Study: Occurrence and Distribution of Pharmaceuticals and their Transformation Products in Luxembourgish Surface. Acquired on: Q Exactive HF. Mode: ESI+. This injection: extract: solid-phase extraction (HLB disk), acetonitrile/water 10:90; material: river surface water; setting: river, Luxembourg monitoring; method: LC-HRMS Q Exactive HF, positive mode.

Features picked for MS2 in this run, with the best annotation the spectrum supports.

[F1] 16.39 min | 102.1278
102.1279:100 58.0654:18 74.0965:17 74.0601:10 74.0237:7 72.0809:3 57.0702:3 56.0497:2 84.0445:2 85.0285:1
Ion C6H16N+, likely [M+H]+ of C6H15N; structure open.
Chance of each structure for C6H15N [M+H]+: Triethylamine, CCN(CC)CC (0.57) | hexylamine, CCCCCCN (0.04) | not listed (0.39)
Fragment ions: 102.1279 = C6H16N+ (precursor) | 74.0965 = C4H12N+ (loss of C2H4) | 72.0809 = C4H10N+ (loss of C2H6) | 58.0654 = C3H8N+ (loss of C3H8) | 57.0702 = C4H9+ (loss of C2H7N)

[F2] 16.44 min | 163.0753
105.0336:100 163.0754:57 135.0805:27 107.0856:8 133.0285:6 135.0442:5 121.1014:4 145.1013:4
The ion is C10H11O2+.
Fragment ions: 163.0754 = C10H11O2+ (precursor) | 135.0805 = C9H11O+ (loss of CO) | 135.0442 = C8H7O2+ (loss of C2H4) | 133.0285 = C8H5O2+ (loss of C2H6) | 107.0856 = C8H11+ (loss of C2O2) | 105.0336 = C7H5O+ (loss of C3H6O)

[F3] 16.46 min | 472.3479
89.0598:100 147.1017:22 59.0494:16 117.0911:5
Ion C22H50NO9+, likely [M+NH4]+ of C22H46O9; structure open. Likely class: Organooxygen compounds.
Fragment ions: 147.1017 = C7H15O3+ | 117.0911 = C6H13O2+ | 89.0598 = C4H9O2+ | 59.0494 = C3H7O+

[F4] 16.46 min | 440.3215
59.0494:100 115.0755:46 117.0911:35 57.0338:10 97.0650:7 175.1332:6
Ion C21H46NO8+, likely [M+NH4]+ of C21H42O8; structure open.
Chance of each structure for C21H42O8 [M+NH4]+: CC(O)COC(C)COC(C)COC(C)COC(C)COC(C)COCC1CO1 (in silico) (0.10) | CC(=O)COC(C)COC(C)COC(C)COC(C)COC(C)COC(C)CO (in silico) (0.03) | not listed (0.87)
Fragment ions: 175.1332 = C9H19O3+ | 117.0911 = C6H13O2+ | 115.0755 = C6H11O2+ | 97.0650 = C6H9O+ | 59.0494 = C3H7O+ | 57.0338 = C3H5O+

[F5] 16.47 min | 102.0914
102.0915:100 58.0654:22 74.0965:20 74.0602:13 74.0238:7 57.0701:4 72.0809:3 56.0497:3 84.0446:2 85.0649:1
The ion is C5H12NO+.
Fragment ions: 102.0915 = C5H12NO+ (precursor) | 85.0649 = C5H9O+ (loss of NH3) | 74.0965 = C4H12N+ (loss of CO) | 74.0602 = C3H8NO+ (loss of C2H4) | 72.0809 = C4H10N+ (loss of CH2O) | 58.0654 = C3H8N+ (loss of C2H4O) | 57.0701 = C4H9+ (loss of CH3NO) | 56.0497 = C3H6N+ (loss of C2H6O)

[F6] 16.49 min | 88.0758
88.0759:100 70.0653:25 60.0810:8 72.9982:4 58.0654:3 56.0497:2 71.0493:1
Ion C4H10NO+, likely [M+H]+ of C4H9NO; structure open.
Chance of each structure for C4H9NO [M+H]+: 3-iminobutan-2-ol, CC(=N)C(C)O (0.06) | 4-iminobutan-2-ol, CC(O)CC=N (0.06) | 4-iminobutan-1-ol, N=CCCCO (0.05) | not listed (0.83)
Fragment ions: 88.0759 = C4H10NO+ (precursor) | 71.0493 = C4H7O+ (loss of NH3) | 70.0653 = C4H8N+ (loss of H2O) | 60.0810 = C3H10N+ (loss of CO) | 58.0654 = C3H8N+ (loss of CH2O) | 56.0497 = C3H6N+ (loss of CH4O)

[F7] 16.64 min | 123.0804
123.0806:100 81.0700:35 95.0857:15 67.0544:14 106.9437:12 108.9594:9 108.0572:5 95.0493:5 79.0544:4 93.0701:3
Ion C8H11O+, likely [M+H]+ of C8H10O; structure open. Likely class: Phenols.
Chance of each structure for C8H10O [M+H]+: 3,4-Xylenol, Cc1ccc(O)cc1C (0.06) | 2-Methylbenzyl alcohol, Cc1ccccc1CO (0.04) | 2,4-dimethylphenol, Cc1ccc(O)c(C)c1 (0.04) | 4-Ethylphenol, CCc1ccc(O)cc1 (0.04) | 2,6-Xylenol, Cc1cccc(C)c1O (0.04) | not listed (0.78)
Fragment ions: 123.0806 = C8H11O+ (precursor) | 108.0572 = C7H8O+• | 95.0857 = C7H11+ (loss of CO) | 95.0493 = C6H7O+ (loss of C2H4) | 93.0701 = C7H9+ (loss of CH2O) | 81.0700 = C6H9+ (loss of C2H2O) | 79.0544 = C6H7+ (loss of C2H4O) | 67.0544 = C5H7+ (loss of C3H4O)

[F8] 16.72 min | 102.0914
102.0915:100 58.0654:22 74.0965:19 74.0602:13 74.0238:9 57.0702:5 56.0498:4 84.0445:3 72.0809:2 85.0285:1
The ion is C5H12NO+.
Fragment ions: 102.0915 = C5H12NO+ (precursor) | 74.0965 = C4H12N+ (loss of CO) | 74.0602 = C3H8NO+ (loss of C2H4) | 72.0809 = C4H10N+ (loss of CH2O) | 58.0654 = C3H8N+ (loss of C2H4O) | 57.0702 = C4H9+ (loss of CH3NO) | 56.0498 = C3H6N+ (loss of C2H6O)

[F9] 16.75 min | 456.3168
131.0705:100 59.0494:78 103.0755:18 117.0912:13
Ion C21H46NO9+, likely [M+NH4]+ of C21H42O9; structure open.
Chance of each structure for C21H42O9 [M+NH4]+: CC(O)COC(C)COC(C)COC(C)COC(C)COC(C)COC(C)C(=O)O (in silico) (0.15) | CC(O)COC(C)COC(C)COC(C)COC(C)COC(C)COCCC(=O)O (0.05) | not listed (0.80)
Fragment ions: 131.0705 = C6H11O3+ | 117.0912 = C6H13O2+ | 103.0755 = C5H11O2+ | 59.0494 = C3H7O+

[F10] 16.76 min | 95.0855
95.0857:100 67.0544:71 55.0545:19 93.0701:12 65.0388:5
The ion is C7H11+.
Fragment ions: 95.0857 = C7H11+ (precursor) | 67.0544 = C5H7+ (loss of C2H4) | 65.0388 = C5H5+ (loss of C2H6) | 55.0545 = C4H7+ (loss of C3H4)

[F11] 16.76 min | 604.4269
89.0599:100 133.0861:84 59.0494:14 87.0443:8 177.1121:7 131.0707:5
Ion C28H62NO12+, likely [M+NH4]+ of C28H58O12; structure open.
Chance of each structure for C28H58O12 [M+NH4]+: CC(CO)OCC(C)OCC(C)OCC(C)OCC(C)OCC(C)OCCOCCOCCOCCOCCO (in silico) (0.09) | CC(O)COC(C)COC(C)COC(C)COC(C)COC(C)COCCOCCOCCOCCOCCO (in silico) (0.04) | not listed (0.87)
Fragment ions: 177.1121 = C8H17O4+ | 133.0861 = C6H13O3+ | 131.0707 = C6H11O3+ | 89.0599 = C4H9O2+ | 87.0443 = C4H7O2+ | 59.0494 = C3H7O+

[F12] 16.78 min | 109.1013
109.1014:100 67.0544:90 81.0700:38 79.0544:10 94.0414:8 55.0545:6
The ion is C8H13+.
Fragment ions: 109.1014 = C8H13+ (precursor) | 81.0700 = C6H9+ (loss of C2H4) | 79.0544 = C6H7+ (loss of C2H6) | 67.0544 = C5H7+ (loss of C3H6) | 55.0545 = C4H7+ (loss of C4H6)

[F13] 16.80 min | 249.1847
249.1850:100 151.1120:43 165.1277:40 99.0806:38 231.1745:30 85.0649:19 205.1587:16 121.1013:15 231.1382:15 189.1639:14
The ion is C16H25O2+.
Fragment ions: 249.1850 = C16H25O2+ (precursor) | 231.1745 = C16H23O+ (loss of H2O) | 205.1587 = C14H21O+ (loss of C2H4O) | 189.1639 = C14H21+ (loss of C2H4O2) | 165.1277 = C11H17O+ (loss of C5H8O) | 151.1120 = C10H15O+ (loss of C6H10O) | 121.1013 = C9H13+ (loss of C7H12O2) | 99.0806 = C6H11O+ (loss of C10H14O) | 85.0649 = C5H9O+ (loss of C11H16O)

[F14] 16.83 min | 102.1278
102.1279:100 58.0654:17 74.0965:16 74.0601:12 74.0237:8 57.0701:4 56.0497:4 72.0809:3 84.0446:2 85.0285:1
Ion C6H16N+, likely [M+H]+ of C6H15N; structure open.
Chance of each structure for C6H15N [M+H]+: Triethylamine, CCN(CC)CC (0.57) | hexylamine, CCCCCCN (0.04) | not listed (0.39)
Fragment ions: 102.1279 = C6H16N+ (precursor) | 74.0965 = C4H12N+ (loss of C2H4) | 72.0809 = C4H10N+ (loss of C2H6) | 58.0654 = C3H8N+ (loss of C3H8) | 57.0701 = C4H9+ (loss of C2H7N)

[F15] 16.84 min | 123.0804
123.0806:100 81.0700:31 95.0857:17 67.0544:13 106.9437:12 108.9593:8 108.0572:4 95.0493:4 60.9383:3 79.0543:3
Ion C8H11O+, likely [M+H]+ of C8H10O; structure open.
Chance of each structure for C8H10O [M+H]+: 3,4-Xylenol, Cc1ccc(O)cc1C (0.06) | 2-Methylbenzyl alcohol, Cc1ccccc1CO (0.04) | 2,4-dimethylphenol, Cc1ccc(O)c(C)c1 (0.04) | 4-Ethylphenol, CCc1ccc(O)cc1 (0.04) | 2,6-Xylenol, Cc1cccc(C)c1O (0.04) | not listed (0.78)
Fragment ions: 123.0806 = C8H11O+ (precursor) | 108.0572 = C7H8O+• | 95.0857 = C7H11+ (loss of CO) | 95.0493 = C6H7O+ (loss of C2H4) | 81.0700 = C6H9+ (loss of C2H2O) | 79.0543 = C6H7+ (loss of C2H4O) | 67.0544 = C5H7+ (loss of C3H4O)

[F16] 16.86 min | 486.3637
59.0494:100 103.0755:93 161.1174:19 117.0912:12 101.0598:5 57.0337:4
Ion C23H52NO9+, likely [M+NH4]+ of C23H48O9; structure open. Likely class: Organooxygen compounds.
Chance of each structure for C23H48O9 [M+NH4]+: CC(O)COC(C)COC(C)COC(C)COC(C)COC(C)COC(C)COCCO (in silico) (0.09) | CC(CO)OCC(C)OCC(C)OCC(C)OCC(C)OCC(C)OCC(C)OCCO (in silico) (0.03) | not listed (0.88)
Fragment ions: 161.1174 = C8H17O3+ | 117.0912 = C6H13O2+ | 103.0755 = C5H11O2+ | 101.0598 = C5H9O2+ | 59.0494 = C3H7O+ | 57.0337 = C3H5O+

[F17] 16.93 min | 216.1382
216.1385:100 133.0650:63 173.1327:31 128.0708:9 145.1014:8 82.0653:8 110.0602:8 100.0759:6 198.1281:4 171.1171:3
Ion C14H18NO+, likely [M+H]+ of C14H17NO; structure open.
Fragment ions: 216.1385 = C14H18NO+ (precursor) | 198.1281 = C14H16N+ (loss of H2O) | 173.1327 = C13H17+ (loss of HNCO) | 171.1171 = C13H15+ (loss of CH3NO) | 145.1014 = C11H13+ (loss of C3H5NO) | 133.0650 = C9H9O+ (loss of C5H9N) | 110.0602 = C6H8NO+ (loss of C8H10) | 100.0759 = C5H10NO+ (loss of C9H8) | 82.0653 = C5H8N+ (loss of C9H10O)

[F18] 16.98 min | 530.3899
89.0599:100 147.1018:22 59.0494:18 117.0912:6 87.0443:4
Ion C25H56NO10+, likely [M+NH4]+ of C25H52O10; structure open.
Chance of each structure for C25H52O10 [M+NH4]+: CC(CO)OCC(C)OCC(C)OCC(C)OCC(C)OCC(C)OCC(C)OCCOCCO (in silico) (0.08) | COCC(O)COC(C)COC(C)COC(C)COC(C)COC(C)COC(C)COC(C)CO (0.03) | not listed (0.89)
Fragment ions: 147.1018 = C7H15O3+ | 117.0912 = C6H13O2+ | 89.0599 = C4H9O2+ | 87.0443 = C4H7O2+ | 59.0494 = C3H7O+

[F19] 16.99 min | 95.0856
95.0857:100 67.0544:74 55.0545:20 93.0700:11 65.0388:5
The ion is C7H11+. Possibly formed in the source.
Fragment ions: 95.0857 = C7H11+ (precursor) | 67.0544 = C5H7+ (loss of C2H4) | 65.0388 = C5H5+ (loss of C2H6) | 55.0545 = C4H7+ (loss of C3H4)

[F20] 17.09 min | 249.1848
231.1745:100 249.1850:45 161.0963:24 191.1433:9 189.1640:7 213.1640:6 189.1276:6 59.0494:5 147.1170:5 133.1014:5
Ion C16H25O2+, likely [M+H]+ of C16H24O2; structure open.
Chance of each structure for C16H24O2 [M+H]+: CC1=C2CC3CC(CO)C(C)C2(CC1=O)C3(C)C (0.13) | CCCC1CCC2=C(CCC3(C)C2=CCC3O)O1 (0.08) | CC1(C)CCCC2(C)C1=CC(=O)C1(C)OCCC21 (0.04) | not listed (0.75)
Fragment ions: 249.1850 = C16H25O2+ (precursor) | 231.1745 = C16H23O+ (loss of H2O) | 213.1640 = C16H21+ (loss of 2 H2O) | 191.1433 = C13H19O+ (loss of C3H6O) | 189.1640 = C14H21+ (loss of C2H4O2) | 189.1276 = C13H17O+ (loss of C3H8O) | 161.0963 = C11H13O+ (loss of C5H12O) | 147.1170 = C11H15+ (loss of C5H10O2) | 133.1014 = C10H13+ (loss of C6H12O2) | 59.0494 = C3H7O+ (loss of C13H18O)

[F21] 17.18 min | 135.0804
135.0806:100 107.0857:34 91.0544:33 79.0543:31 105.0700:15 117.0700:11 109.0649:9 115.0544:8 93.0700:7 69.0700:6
The ion is C9H11O+.
Fragment ions: 135.0806 = C9H11O+ (precursor) | 117.0700 = C9H9+ (loss of H2O) | 109.0649 = C7H9O+ (loss of C2H2) | 107.0857 = C8H11+ (loss of CO) | 105.0700 = C8H9+ (loss of CH2O) | 93.0700 = C7H9+ (loss of C2H2O) | 91.0544 = C7H7+ (loss of C2H4O) | 79.0543 = C6H7+ (loss of C3H4O) | 69.0700 = C5H9+ (loss of C4H2O)

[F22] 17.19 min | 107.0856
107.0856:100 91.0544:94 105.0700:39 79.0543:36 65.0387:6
The ion is C8H11+.
Fragment ions: 107.0856 = C8H11+ (precursor) | 91.0544 = C7H7+ (loss of CH4) | 79.0543 = C6H7+ (loss of C2H4) | 65.0387 = C5H5+ (loss of C3H6)

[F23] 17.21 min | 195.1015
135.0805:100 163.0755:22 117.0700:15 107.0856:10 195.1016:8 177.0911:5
The ion is C11H15O3+.
Fragment ions: 195.1016 = C11H15O3+ (precursor) | 177.0911 = C11H13O2+ (loss of H2O) | 163.0755 = C10H11O2+ (loss of CH4O) | 135.0805 = C9H11O+ (loss of C2H4O2) | 117.0700 = C9H9+ (loss of C2H6O3) | 107.0856 = C8H11+ (loss of C3H4O3)

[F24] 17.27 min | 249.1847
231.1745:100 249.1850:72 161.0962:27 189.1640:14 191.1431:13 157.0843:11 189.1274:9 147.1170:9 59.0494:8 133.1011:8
Ion C16H25O2+, likely [M+H]+ of C16H24O2; structure open.
Fragment ions: 249.1850 = C16H25O2+ (precursor) | 231.1745 = C16H23O+ (loss of H2O) | 191.1431 = C13H19O+ (loss of C3H6O) | 189.1640 = C14H21+ (loss of C2H4O2) | 189.1274 = C13H17O+ (loss of C3H8O) | 161.0962 = C11H13O+ (loss of C5H12O) | 147.1170 = C11H15+ (loss of C5H10O2) | 133.1011 = C10H13+ (loss of C6H12O2) | 59.0494 = C3H7O+ (loss of C13H18O)

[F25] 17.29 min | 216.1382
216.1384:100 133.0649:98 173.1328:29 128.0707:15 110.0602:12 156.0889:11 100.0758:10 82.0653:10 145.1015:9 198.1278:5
Ion C14H18NO+, likely [M+H]+ of C14H17NO; structure open.
Fragment ions: 216.1384 = C14H18NO+ (precursor) | 198.1278 = C14H16N+ (loss of H2O) | 173.1328 = C13H17+ (loss of HNCO) | 145.1015 = C11H13+ (loss of C3H5NO) | 133.0649 = C9H9O+ (loss of C5H9N) | 110.0602 = C6H8NO+ (loss of C8H10) | 100.0758 = C5H10NO+ (loss of C9H8) | 82.0653 = C5H8N+ (loss of C9H10O)

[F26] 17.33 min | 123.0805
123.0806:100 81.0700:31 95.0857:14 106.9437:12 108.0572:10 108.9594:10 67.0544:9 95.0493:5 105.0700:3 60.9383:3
The ion is C8H11O+. Possibly formed in the source.
Fragment ions: 123.0806 = C8H11O+ (precursor) | 108.0572 = C7H8O+• | 105.0700 = C8H9+ (loss of H2O) | 95.0857 = C7H11+ (loss of CO) | 95.0493 = C6H7O+ (loss of C2H4) | 81.0700 = C6H9+ (loss of C2H2O) | 67.0544 = C5H7+ (loss of C3H4O)

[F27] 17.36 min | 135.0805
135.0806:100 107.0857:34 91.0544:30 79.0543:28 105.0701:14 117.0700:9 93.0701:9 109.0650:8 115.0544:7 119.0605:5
The ion is C9H11O+. Possibly formed in the source.
Fragment ions: 135.0806 = C9H11O+ (precursor) | 117.0700 = C9H9+ (loss of H2O) | 109.0650 = C7H9O+ (loss of C2H2) | 107.0857 = C8H11+ (loss of CO) | 105.0701 = C8H9+ (loss of CH2O) | 93.0701 = C7H9+ (loss of C2H2O) | 91.0544 = C7H7+ (loss of C2H4O) | 79.0543 = C6H7+ (loss of C3H4O)

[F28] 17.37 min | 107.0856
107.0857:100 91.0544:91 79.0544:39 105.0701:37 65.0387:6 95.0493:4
The ion is C8H11+.
Fragment ions: 107.0857 = C8H11+ (precursor) | 91.0544 = C7H7+ (loss of CH4) | 79.0544 = C6H7+ (loss of C2H4) | 65.0387 = C5H5+ (loss of C3H6)

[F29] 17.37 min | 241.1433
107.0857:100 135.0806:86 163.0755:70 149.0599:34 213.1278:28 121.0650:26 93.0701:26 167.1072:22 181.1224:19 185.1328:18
Ion C13H21O4+, likely [M+H]+ of C13H20O4; structure open.
Fragment ions: 181.1224 = C11H17O2+ (loss of C2H4O2) | 167.1072 = C10H15O2+ (loss of C3H6O2) | 163.0755 = C10H11O2+ (loss of C3H10O2) | 135.0806 = C9H11O+ (loss of C4H10O3) | 121.0650 = C8H9O+ (loss of C5H12O3) | 107.0857 = C8H11+ (loss of C5H10O4) | 93.0701 = C7H9+ (loss of C6H12O4)

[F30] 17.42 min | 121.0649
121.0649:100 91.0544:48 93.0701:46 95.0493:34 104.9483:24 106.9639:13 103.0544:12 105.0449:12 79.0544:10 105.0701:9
The ion is C8H9O+.
Fragment ions: 121.0649 = C8H9O+ (precursor) | 103.0544 = C8H7+ (loss of H2O) | 95.0493 = C6H7O+ (loss of C2H2) | 93.0701 = C7H9+ (loss of CO) | 91.0544 = C7H7+ (loss of CH2O) | 79.0544 = C6H7+ (loss of C2H2O)

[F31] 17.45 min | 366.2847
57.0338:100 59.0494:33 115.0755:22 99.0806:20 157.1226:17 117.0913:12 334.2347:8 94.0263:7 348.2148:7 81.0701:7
Ion C18H40NO6+, likely [M+NH4]+ of C18H36O6; structure open.
Chance of each structure for C18H36O6 [M+NH4]+: C=CCOCC(C)OCC(C)OCC(C)OCC(C)OCC(C)O (0.38) | C=CCOC(C)COC(C)COC(C)COC(C)COC(C)CO (0.17) | CC1COC(C)COC(C)COC(C)COC(C)COC(C)CO1 (0.16) | not listed (0.29)
Fragment ions: 157.1226 = C9H17O2+ | 117.0913 = C6H13O2+ | 115.0755 = C6H11O2+ | 99.0806 = C6H11O+ | 81.0701 = C6H9+ | 59.0494 = C3H7O+ | 57.0338 = C3H5O+

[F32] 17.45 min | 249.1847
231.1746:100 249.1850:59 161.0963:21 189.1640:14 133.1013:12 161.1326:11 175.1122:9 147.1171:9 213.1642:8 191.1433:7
Ion C16H25O2+, likely [M+H]+ of C16H24O2; structure open.
Fragment ions: 249.1850 = C16H25O2+ (precursor) | 231.1746 = C16H23O+ (loss of H2O) | 213.1642 = C16H21+ (loss of 2 H2O) | 191.1433 = C13H19O+ (loss of C3H6O) | 189.1640 = C14H21+ (loss of C2H4O2) | 175.1122 = C12H15O+ (loss of C4H10O) | 161.1326 = C12H17+ (loss of C4H8O2) | 161.0963 = C11H13O+ (loss of C5H12O) | 147.1171 = C11H15+ (loss of C5H10O2) | 133.1013 = C10H13+ (loss of C6H12O2)

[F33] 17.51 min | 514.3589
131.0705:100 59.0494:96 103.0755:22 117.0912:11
Ion C24H52NO10+, likely [M+NH4]+ of C24H48O10; structure open.
Chance of each structure for C24H48O10 [M+NH4]+: CC(O)COC(C)COC(C)COC(C)COC(C)COC(C)COC(C)COC(C)C(=O)O (in silico) (0.16) | CC(O)COC(C)COC(C)COC(C)C(=O)OC(C)COC(C)COC(C)COC(C)CO (0.08) | CC(O)COC(C)COC(C)COC(C)COC(C)COC(C)COC(C)COCCC(=O)O (0.04) | not listed (0.72)
Fragment ions: 131.0705 = C6H11O3+ | 117.0912 = C6H13O2+ | 103.0755 = C5H11O2+ | 59.0494 = C3H7O+

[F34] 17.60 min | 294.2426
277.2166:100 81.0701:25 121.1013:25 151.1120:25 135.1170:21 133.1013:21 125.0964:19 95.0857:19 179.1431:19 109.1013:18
The ion is C18H32NO2+.
Fragment ions: 277.2166 = C18H29O2+ (loss of NH3) | 179.1431 = C12H19O+ (loss of C6H13NO) | 151.1120 = C10H15O+ (loss of C8H17NO) | 135.1170 = C10H15+ (loss of C8H17NO2) | 133.1013 = C10H13+ (loss of C8H19NO2) | 125.0964 = C8H13O+ (loss of C10H19NO) | 121.1013 = C9H13+ (loss of C9H19NO2) | 109.1013 = C8H13+ (loss of C10H19NO2) | 95.0857 = C7H11+ (loss of C11H21NO2) | 81.0701 = C6H9+

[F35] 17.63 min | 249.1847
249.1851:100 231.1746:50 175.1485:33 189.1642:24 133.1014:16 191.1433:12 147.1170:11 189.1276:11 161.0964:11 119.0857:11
The ion is C16H25O2+.
Fragment ions: 249.1851 = C16H25O2+ (precursor) | 231.1746 = C16H23O+ (loss of H2O) | 191.1433 = C13H19O+ (loss of C3H6O) | 189.1642 = C14H21+ (loss of C2H4O2) | 189.1276 = C13H17O+ (loss of C3H8O) | 175.1485 = C13H19+ (loss of C3H6O2) | 161.0964 = C11H13O+ (loss of C5H12O) | 147.1170 = C11H15+ (loss of C5H10O2) | 133.1014 = C10H13+ (loss of C6H12O2) | 119.0857 = C9H11+ (loss of C7H14O2)

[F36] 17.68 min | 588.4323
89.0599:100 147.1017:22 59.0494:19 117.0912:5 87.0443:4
Ion C28H62NO11+, likely [M+NH4]+ of C28H58O11; structure open.
Chance of each structure for C28H58O11 [M+NH4]+: CC(CO)OCC(C)OCC(C)OCC(C)OCC(C)OCC(C)OCC(C)OCC(C)OCCOCCO (in silico) (0.19) | CC(O)COC(C)COC(C)COC(C)COC(C)COC(C)COC(C)COC(C)COCCOCCO (in silico) (0.03) | not listed (0.78)
Fragment ions: 147.1017 = C7H15O3+ | 117.0912 = C6H13O2+ | 89.0599 = C4H9O2+ | 87.0443 = C4H7O2+ | 59.0494 = C3H7O+

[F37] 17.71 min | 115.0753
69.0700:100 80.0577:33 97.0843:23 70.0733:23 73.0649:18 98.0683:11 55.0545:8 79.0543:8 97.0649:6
Ion C6H11O2+, likely [M+H]+ of C6H10O2; structure open.
Fragment ions: 97.0649 = C6H9O+ (loss of H2O) | 79.0543 = C6H7+ (loss of 2 H2O) | 73.0649 = C4H9O+ (loss of C2H2O) | 69.0700 = C5H9+ (loss of CH2O2) | 55.0545 = C4H7+ (loss of C2H4O2)

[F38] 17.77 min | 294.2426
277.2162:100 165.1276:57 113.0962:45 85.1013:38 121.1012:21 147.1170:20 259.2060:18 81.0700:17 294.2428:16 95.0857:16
The ion is C18H32NO2+.
Fragment ions: 294.2428 = C18H32NO2+ (precursor) | 277.2162 = C18H29O2+ (loss of NH3) | 259.2060 = C18H27O+ (loss of H2O + NH3) | 165.1276 = C11H17O+ (loss of C7H15NO) | 147.1170 = C11H15+ (loss of C7H17NO2) | 121.1012 = C9H13+ (loss of C9H19NO2) | 113.0962 = C7H13O+ (loss of C11H19NO) | 95.0857 = C7H11+ (loss of C11H21NO2) | 85.1013 = C6H13+ | 81.0700 = C6H9+
